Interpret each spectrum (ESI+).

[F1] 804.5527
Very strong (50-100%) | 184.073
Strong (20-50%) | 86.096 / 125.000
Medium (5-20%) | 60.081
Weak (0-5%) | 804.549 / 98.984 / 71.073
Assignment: [M+H]+ of PC 38:7, C46H78NO8P (rule-based lipid annotation). Sum composition; the individual chains are not resolved. tR 9.8 min.
Fragment ions: 60.081 = C3H10N+ | 86.096 = C5H12N+ | 125.000 = C2H6O4P+ | 184.073 = C5H15NO4P+ | 804.549 = precursor

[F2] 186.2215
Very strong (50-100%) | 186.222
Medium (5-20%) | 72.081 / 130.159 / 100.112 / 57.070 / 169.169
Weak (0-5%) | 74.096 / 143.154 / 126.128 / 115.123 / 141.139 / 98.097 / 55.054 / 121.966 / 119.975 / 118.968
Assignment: Composition C12H28N+; not identified further. Class: Organonitrogen compounds. tR 9.8 min.
Fragment ions: 55.054 = C4H7+ (C8H21N lost) | 57.070 = C4H9+ (C8H19N lost) | 72.081 = C4H10N+ (C8H18 lost) | 74.096 = C4H12N+ (C8H16 lost) | 100.112 = C6H14N+ (C6H14 lost) | 130.159 = C8H20N+ (C4H8 lost) | 186.222 = precursor

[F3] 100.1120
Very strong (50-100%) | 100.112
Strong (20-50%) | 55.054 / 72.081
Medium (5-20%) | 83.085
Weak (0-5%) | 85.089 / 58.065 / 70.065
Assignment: Composition C6H14N+; not identified further. tR 9.8 min.
Fragment ions: 55.054 = C4H7+ (C2H7N lost) | 58.065 = C3H8N+ (C3H6 lost) | 72.081 = C4H10N+ (C2H4 lost) | 83.085 = C6H11+ (NH3 lost) | 100.112 = precursor

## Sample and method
Organism or sample type: Mus musculus
Mass spectrometer: Q Exactive
Sample: material: blood serum; genotype: Baat knockout; extract: 70% methanol
Dataset: BAAT knockout mouse metabolome
